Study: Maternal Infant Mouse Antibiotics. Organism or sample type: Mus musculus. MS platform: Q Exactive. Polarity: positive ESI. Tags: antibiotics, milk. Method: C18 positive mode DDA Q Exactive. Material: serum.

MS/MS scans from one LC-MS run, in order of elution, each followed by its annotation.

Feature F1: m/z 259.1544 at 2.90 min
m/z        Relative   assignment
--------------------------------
67.055     22
69.070     301        C5H9+
79.055     130        C6H7+
85.029     43         C4H5O2+
95.086     31
97.065     164        C6H9O+
99.080     26
107.086    22
109.101    32
115.076    62         C6H11O2+
119.086    69         C9H11+
123.081    29
125.060    297        C7H9O2+
126.063    28
137.096    104        C9H13O+
143.071    999        C7H11O3+
144.074    64
147.081    32
155.107    24
161.081    81         C7H13O4+ (C6H10O lost)
165.091    53         C10H13O2+ (C3H10O3 lost)
183.102    116        C10H15O3+ (C3H8O2 lost)
184.133    82
201.112    266        C10H17O4+ (C3H6O lost)
202.116    28
241.144    77         C13H21O4+ (H2O lost)
242.175    27
259.154    459        C13H23O5+ precursor
The ion is C13H23O5+.

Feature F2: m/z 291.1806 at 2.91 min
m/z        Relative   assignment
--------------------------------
69.070     35
79.054     96         C6H7+
81.070     202        C6H9+
95.086     221        C7H11+
101.023    28
105.070    115        C8H9+
123.081    999        C8H11O+
124.084    87
141.091    283        C8H13O2+
142.094    24
151.076    468        C9H11O2+
152.079    51
169.086    333
170.089    36
187.097    488        C9H15O4+
188.100    48
255.159    349        C14H23O4+ (2 H2O lost)
256.163    59
273.170    35
Ion C14H27O6+, likely [M+H]+ of C14H26O6; structure open.

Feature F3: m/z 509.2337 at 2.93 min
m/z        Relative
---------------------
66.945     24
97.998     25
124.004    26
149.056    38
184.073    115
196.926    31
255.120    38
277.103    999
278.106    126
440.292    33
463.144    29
No confident match or formula.

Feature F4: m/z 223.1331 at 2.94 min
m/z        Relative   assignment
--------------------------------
57.034     35
58.066     149
60.081     37
79.055     63         C6H7+
81.070     37
91.054     47         C7H7+
93.070     204        C7H9+
107.086    36
109.065    120        C7H9O+
113.964    49
119.049    102        C8H7O+
121.065    120        C8H9O+
121.101    127        C9H13+
127.076    146        C7H11O2+ (C6H8O lost)
137.060    281        C8H9O2+ (C5H10O lost)
141.959    41
145.101    64         C11H13+ (C2H6O3 lost)
149.096    36
155.975    61
163.112    999        C11H15O+ (C2H4O2 lost)
164.115    114
165.055    171        C9H9O3+ (C4H10 lost)
178.123    80
181.122    463        C11H17O2+ (C2H2O lost)
182.126    55
205.123    615        C13H17O2+ (H2O lost)
206.126    83
223.133    250        C13H19O3+ precursor
The ion is C13H19O3+.

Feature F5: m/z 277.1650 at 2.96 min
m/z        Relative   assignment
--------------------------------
59.050     27
69.070     96         C5H9+
80.948     37
85.065     25
87.044     669        C4H7O2+
88.048     24
90.977     35
113.060    193        C6H9O2+
114.063    30
115.039    825        C5H7O3+
116.043    33
119.086    35
123.044    44         C7H7O2+
127.075    96         C7H11O2+
133.050    39
137.096    25
143.071    79         C7H11O3+
149.024    71
155.071    218
159.066    42         C7H11O4+
173.081    717        C8H13O4+
174.084    59
183.102    26
201.113    70         C10H17O4+ (C3H8O2 lost)
213.923    37
241.144    42         C13H21O4+ (2 H2O lost)
259.154    999        C13H23O5+ (H2O lost)
260.158    132
Ion C13H25O6+, likely [M+H]+ of C13H24O6; structure open. Likely class: Fatty Acyls.

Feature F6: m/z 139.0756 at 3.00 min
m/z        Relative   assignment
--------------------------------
55.055     61         C4H7+ (C4H4O2 lost)
55.946     45
67.055     94         C5H7+ (C3H4O2 lost)
70.942     78
72.938     94
74.097     400
79.055     241        C6H7+ (C2H4O2 lost)
81.034     37
81.070     44         C6H9+ (C2H2O2 lost)
83.086     37
88.952     46
91.054     67         C7H7+ (CH4O2 lost)
93.070     255        C7H9+ (CH2O2 lost)
95.049     266        C6H7O+ (C2H4O lost)
95.085     59         C7H11+ (CO2 lost)
97.065     999        C6H9O+ (C2H2O lost)
98.068     53
98.961     83
111.080    85         C7H11O+ (CO lost)
111.968    250
112.967    125
113.964    227
116.972    322
117.946    73
121.065    116        C8H9O+ (H2O lost)
129.979    50
131.974    55
139.076    502        C8H11O2+ precursor
The ion is C8H11O2+.

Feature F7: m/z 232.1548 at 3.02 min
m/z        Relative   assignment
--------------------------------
55.055     80         C4H7+
57.034     60         C3H5O+
69.070     81         C5H9+
73.029     80         C3H5O2+
79.055     72         C6H7+
83.086     56         C6H11+
85.065     68         C5H9O+
95.086     210        C7H11+
97.065     999        C6H9O+
98.068     60
99.044     326        C5H7O2+
101.060    234        C5H9O2+
109.101    131        C8H13+
111.044    97         C6H7O2+
115.075    51         C6H11O2+
123.081    148        C8H11O+
129.055    61         C6H9O3+
133.101    60         C10H13+ (CH9NO4 lost)
137.096    100        C9H13O+ (C2H9NO3 lost)
144.138    281
155.070    69         C8H11O3+ (C3H11NO lost)
157.086    90         C8H13O3+ (C3H9NO lost)
164.930    61
179.107    77         C11H15O2+ (2 H2O + NH3 lost)
181.134    149
215.128    143        C11H19O4+ (NH3 lost)
217.107    104
221.860    94
The ion is C11H22NO4+.

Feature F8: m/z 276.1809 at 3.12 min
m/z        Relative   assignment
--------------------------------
69.070     23
81.070     82         C6H9+
109.065    105        C7H9O+
111.044    58         C6H7O2+
127.075    94         C7H11O2+
137.060    832        C8H9O2+
138.063    76
155.070    608
156.074    59
173.081    999        C8H13O4+
174.084    91
241.144    415        C13H21O4+ (H2O + NH3 lost)
242.147    57
259.154    297        C13H23O5+ (NH3 lost)
260.158    46
The ion is C13H26NO5+.

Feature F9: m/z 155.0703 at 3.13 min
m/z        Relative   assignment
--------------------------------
51.941     209
55.055     85         C4H7+
67.055     274        C5H7+ (C3H4O3 lost)
69.070     87         C5H9+ (C3H2O3 lost)
72.081     144
72.938     274
79.054     81         C6H7+ (C2H4O3 lost)
81.070     918        C6H9+ (C2H2O3 lost)
83.049     187        C5H7O+ (C3H4O2 lost)
85.028     106        C4H5O2+ (C4H6O lost)
85.945     121
90.948     129
91.054     122        C7H7+ (CH2O2 + H2O lost)
93.070     203        C7H9+ (CH2O3 lost)
95.086     325
97.065     170        C6H9O+ (C2H2O2 lost)
99.044     195        C5H7O2+ (C3H4O lost)
109.065    334        C7H9O+ (CH2O2 lost)
109.101    444
111.044    999        C6H7O2+ (C2H4O lost)
113.964    605
127.076    163        C7H11O2+ (CO lost)
129.055    173        C6H9O3+ (C2H2 lost)
131.951    82
137.060    280        C8H9O2+ (H2O lost)
137.096    167
149.962    180
155.070    547        C8H11O3+ precursor
The ion is C8H11O3+.

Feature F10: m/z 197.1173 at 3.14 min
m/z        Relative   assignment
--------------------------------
55.018     54         C3H3O+
55.055     35
67.055     223        C5H7+
69.070     35
79.054     57         C6H7+
81.070     152        C6H9+
83.049     40         C5H7O+
83.086     51         C6H11+
85.065     50         C5H9O+
91.054     390        C7H7+
93.070     74         C7H9+
95.049     44         C6H7O+
105.070    260        C8H9+ (C3H8O3 lost)
107.086    204        C8H11+ (C3H6O3 lost)
108.089    32
109.101    345        C8H13+ (C3H4O3 lost)
110.105    34
117.070    54         C9H9+ (C2H8O3 lost)
119.086    89         C9H11+ (C2H6O3 lost)
123.117    64         C9H15+ (C2H2O3 lost)
133.101    999        C10H13+ (CH2O2 + H2O lost)
134.105    113
137.096    39
143.086    83         C11H11+ (3 H2O lost)
151.112    280        C10H15O+ (CH2O2 lost)
152.115    31
161.096    159        C11H13O+ (2 H2O lost)
179.107    42         C11H15O2+ (H2O lost)
The ion is C11H17O3+.
Structure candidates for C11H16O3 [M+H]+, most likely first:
Loliolide, CC1(C)CC(O)CC2(C)OC(=O)C=C12: 0.27
1-oxacyclododec-9-ene-2,12-dione, O=C1CC=CCCCCCCC(=O)O1: 0.04
none of these: 0.69

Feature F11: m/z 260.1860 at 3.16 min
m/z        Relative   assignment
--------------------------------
69.070     58         C5H9+
81.070     177        C6H9+
93.070     46         C7H9+
95.086     46         C7H11+
97.065     31
109.065    240        C7H9O+
111.044    88         C6H7O2+
119.086    40
121.101    24
123.080    35
125.060    35
127.076    231        C7H11O2+
128.079    29
137.060    999        C8H9O2+
137.096    37
138.063    196
155.070    575
156.074    96
169.087    25
173.081    836        C8H13O4+ (C5H13N lost)
174.084    142
183.102    28
207.138    23
215.128    43         C11H19O4+ (C2H7N lost)
227.129    37
241.144    179
242.147    69
243.124    49
Ion C13H26NO4+, likely [M+NH4]+ of C13H22O4; structure open.

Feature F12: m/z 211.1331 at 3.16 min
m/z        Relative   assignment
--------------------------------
69.070     149        C5H9+
79.054     59         C6H7+
81.070     64         C6H9+
93.070     65         C7H9+
95.049     129        C6H7O+
95.086     82         C7H11+
97.065     72         C6H9O+
105.034    576        C7H5O+
105.070    119        C8H9+
106.037    48
107.086    86         C8H11+
109.065    171        C7H9O+
109.101    76         C8H13+
111.081    174        C7H11O+
125.060    442        C7H9O2+ (C5H10O lost)
125.096    101        C8H13O+ (C4H6O2 lost)
133.101    112        C10H13+ (C2H6O3 lost)
137.096    59         C9H13O+ (C3H6O2 lost)
143.070    60         C7H11O3+ (C5H8 lost)
147.117    176        C11H15+ (CH2O2 + H2O lost)
149.060    999        C9H9O2+ (C3H10O lost)
149.096    59         C10H13O+ (C2H6O2 lost)
150.063    97
151.112    284        C10H15O+ (C2H4O2 lost)
165.128    53         C11H17O+ (CH2O2 lost)
175.112    68         C12H15O+ (2 H2O lost)
193.123    201        C12H17O2+ (H2O lost)
211.133    420        C12H19O3+ precursor
The ion is C12H19O3+.

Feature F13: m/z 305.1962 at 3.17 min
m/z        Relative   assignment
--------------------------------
67.055     20
69.070     71         C5H9+
90.977     78
91.054     64         C7H7+
93.070     52         C7H9+
95.086     99         C7H11+
97.065     28
101.023    101        C4H5O3+
109.101    63         C8H13+
113.060    24
119.086    515        C9H11+
120.089    43
129.091    67         C7H13O2+
137.096    641        C9H13O+
138.099    55
147.080    55         C10H11O+
155.107    76         C9H15O2+
165.091    114        C10H13O2+
183.102    131
201.112    999        C10H17O4+
202.116    112
229.144    30
269.175    495        C15H25O4+ (2 H2O lost)
270.178    93
271.154    28
287.186    43         C15H27O5+ (H2O lost)
Best ion formula, uncertain: C15H29O6+. Another ion of the same compound would help confirm this.

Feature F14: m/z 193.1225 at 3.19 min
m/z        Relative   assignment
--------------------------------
58.066     100
59.050     37
86.097     21
91.054     29
93.070     38
105.070    74         C8H9+ (C4H8O2 lost)
107.086    26
109.065    40         C7H9O+ (C5H8O lost)
119.086    39
128.019    41
133.065    43         C9H9O+ (C3H8O lost)
133.101    52         C10H13+ (C2H4O2 lost)
135.044    287        C8H7O2+ (C4H10 lost)
135.117    87         C10H15+ (C2H2O2 lost)
147.117    150        C11H15+ (CH2O2 lost)
148.120    24
157.102    45         C12H13+ (2 H2O lost)
160.088    40
175.112    999        C12H15O+ (H2O lost)
176.115    124
193.123    394        C12H17O2+ precursor
The ion is C12H17O2+.

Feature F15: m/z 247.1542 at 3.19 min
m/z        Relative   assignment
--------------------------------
55.055     141        C4H7+
67.055     72         C5H7+
69.034     56
69.070     104        C5H9+
79.054     59         C6H7+
81.070     56         C6H9+
83.086     183        C6H11+
93.070     34         C7H9+
97.101     624        C7H13+
98.105     47
107.086    157        C8H11+
111.081    21
125.060    68
125.096    738        C8H13O+
126.100    66
135.081    82         C9H11O+
143.070    115
143.107    37         C8H15O2+
153.091    78         C9H13O2+ (C3H10O3 lost)
161.081    24
171.102    277        C9H15O3+ (C3H8O2 lost)
172.105    23
189.112    380
190.116    44
193.122    41         C12H17O2+ (3 H2O lost)
211.133    38         C12H19O3+ (2 H2O lost)
229.144    999        C12H21O4+ (H2O lost)
230.147    146
Level 3: related to the [M+H]+ ion of Azelaic acid, O=C(O)CCCCCCCC(=O)O, with +C3H6O (+58.0419 Da). Formula C12H22O5, [M+H]+. The link is tentative.

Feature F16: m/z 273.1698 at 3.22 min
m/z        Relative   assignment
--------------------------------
55.055     138        C4H7+
69.070     258        C5H9+
81.070     46         C6H9+
83.049     239        C5H7O+
83.086     149        C6H11+
85.029     43         C4H5O2+
95.086     84         C7H11+
97.065     42         C6H9O+
101.060    365        C5H9O2+
111.044    999        C6H7O2+
111.081    99         C7H11O+
112.048    69
123.081    319        C8H11O+
129.055    436        C6H9O3+
133.101    43         C10H13+
139.076    57         C8H11O2+
141.091    65         C8H13O2+
147.065    118        C6H11O4+
151.076    214
157.086    58         C8H13O3+
169.086    335        C9H13O3+
170.090    65
175.096    54         C8H15O4+ (C6H10O lost)
187.097    328        C9H15O4+ (C5H10O lost)
198.149    66
215.128    103        C11H19O4+ (C3H6O lost)
255.159    105        C14H23O4+ (H2O lost)
273.170    853        C14H25O5+ precursor
The ion is C14H25O5+.

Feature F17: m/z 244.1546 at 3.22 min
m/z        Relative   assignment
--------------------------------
71.049     80         C4H7O+
81.070     152        C6H9+
86.097     87
95.086     193        C7H11+
100.112    80
107.086    95         C8H11+
109.065    141        C7H9O+
113.060    99         C6H9O2+
119.086    138        C9H11+
121.101    639        C9H13+
123.081    210        C8H11O+
126.128    158
141.091    70         C8H13O2+
149.096    282        C10H13O+ (C2H9NO3 lost)
151.076    111        C9H11O2+ (C3H11NO2 lost)
159.066    85         C7H11O4+ (C5H11N lost)
161.132    114
163.112    315        C11H15O+ (CH7NO3 lost)
167.107    71         C10H15O2+ (C2H7NO2 lost)
169.086    478        C9H13O3+ (C3H9NO lost)
173.059    88
179.144    86
181.123    114        C11H17O2+ (CH5NO2 lost)
191.107    908        C12H15O2+ (2 H2O + NH3 lost)
192.110    95
209.117    595        C12H17O3+ (H2O + NH3 lost)
227.128    999        C12H19O4+ (NH3 lost)
228.132    128
The ion is C12H22NO4+.

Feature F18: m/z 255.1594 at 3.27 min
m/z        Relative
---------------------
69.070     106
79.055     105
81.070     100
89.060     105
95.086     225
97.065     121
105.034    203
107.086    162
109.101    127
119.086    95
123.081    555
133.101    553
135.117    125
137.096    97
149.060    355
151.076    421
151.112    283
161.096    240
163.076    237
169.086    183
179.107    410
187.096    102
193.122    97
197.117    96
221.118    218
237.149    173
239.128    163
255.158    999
Unknown.

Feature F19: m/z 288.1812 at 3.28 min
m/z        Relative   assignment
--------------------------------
69.070     47         C5H9+
79.054     59         C6H7+
81.070     69         C6H9+
84.081     61
85.029     98         C4H5O2+
90.977     390
93.070     86         C7H9+
95.086     34
97.065     51         C6H9O+
99.044     32
111.081    38
121.065    484        C8H9O+
122.068    39
123.081    90         C8H11O+
139.076    999        C8H11O2+
140.079    119
141.091    56         C8H13O2+
151.076    85         C9H11O2+
167.070    248
169.086    59         C9H13O3+
185.081    359        C9H13O4+
187.097    53         C9H15O4+
220.935    92
253.144    278        C14H21O4+ (H2O + NH3 lost)
254.147    61
255.159    39
271.154    316        C14H23O5+ (NH3 lost)
272.158    36
Ion C14H26NO5+, likely [M+NH4]+ of C14H22O5; structure open.

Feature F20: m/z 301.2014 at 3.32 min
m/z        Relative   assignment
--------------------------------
67.055     70         C5H7+
69.070     159        C5H9+
85.028     64         C4H5O2+
89.060     74         C4H9O2+
90.977     58
91.054     130        C7H7+
109.101    82         C8H13+
111.044    74         C6H7O2+
113.060    117        C6H9O2+
119.086    80         C9H11+
126.128    71
133.101    886        C10H13+
134.105    98
137.097    73         C9H13O+
151.112    712        C10H15O+
152.115    101
153.091    69         C9H13O2+
161.096    345        C11H13O+
163.075    75         C10H11O2+
179.107    745
180.110    148
197.117    260        C11H17O3+
215.128    999        C11H19O4+ (C5H10O lost)
216.131    80
265.180    80         C16H25O3+ (2 H2O lost)
283.191    971        C16H27O4+ (H2O lost)
284.194    173
301.201    100        C16H29O5+ precursor
Ion C16H29O5+, likely [M+H]+ of C16H28O5; structure open.

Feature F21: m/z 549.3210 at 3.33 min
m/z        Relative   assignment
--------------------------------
58.066     51         C3H8N+
95.085     56         C7H11+
107.086    69         C8H11+
119.086    85         C9H11+
126.022    999        C2H8NO3S+
145.101    82         C11H13+
157.102    58         C12H13+
159.117    129        C12H15+
171.117    134        C13H15+
197.133    174        C15H17+
199.148    158        C15H19+
211.148    76         C16H19+
213.164    120        C16H21+
215.143    61         C15H19O+
224.059    134        C7H14NO5S+
225.128    78
253.195    220        C19H25+
281.226    59         C21H29+
283.243    63         C21H31+
307.243    256
308.245    73
325.252    70         C23H33O+
335.237    129
336.240    55
460.252    97         C26H38NO4S+ (H11NO4 lost)
478.262    494        C26H40NO5S+ (H9NO3 lost)
479.266    169
496.272    63
Ion C26H49N2O8S+, likely [M+NH4]+ of C26H45NO8S; structure open. Likely class: Steroids and steroid derivatives.
Structure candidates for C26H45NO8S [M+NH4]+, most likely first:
CC(CC(O)C(=O)NCCS(=O)(=O)O)C1CCC2C3C(O)CC4CC(O)CCC4(C)C3CC(O)C12C: 0.11
CC(CC(O)C(=O)NCCS(=O)(=O)O)C1CC(O)C2C3C(O)CC4CC(O)CCC4(C)C3CCC12C: 0.03
none of these: 0.86

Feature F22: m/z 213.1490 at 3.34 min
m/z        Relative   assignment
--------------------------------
57.034     118        C3H5O+
67.055     248        C5H7+
69.070     59         C5H9+
73.040     87
81.070     57         C6H9+
88.076     82
93.070     42         C7H9+
95.086     67         C7H11+
97.065     104        C6H9O+
99.044     61         C5H7O2+
103.039    39
105.034    32
107.086    57         C8H11+
109.101    999        C8H13+
110.105    85
111.044    43         C6H7O2+
111.081    55         C7H11O+
115.075    58         C6H11O2+ (C6H10O lost)
119.086    31
121.101    65         C9H13+ (C3H8O3 lost)
123.081    161        C8H11O+ (C4H10O2 lost)
135.117    32
137.096    52         C9H13O+ (C3H8O2 lost)
150.063    45
153.091    32
155.107    71         C9H15O2+ (C3H6O lost)
195.138    35
213.150    195        C12H21O3+ precursor
The ion is C12H21O3+.
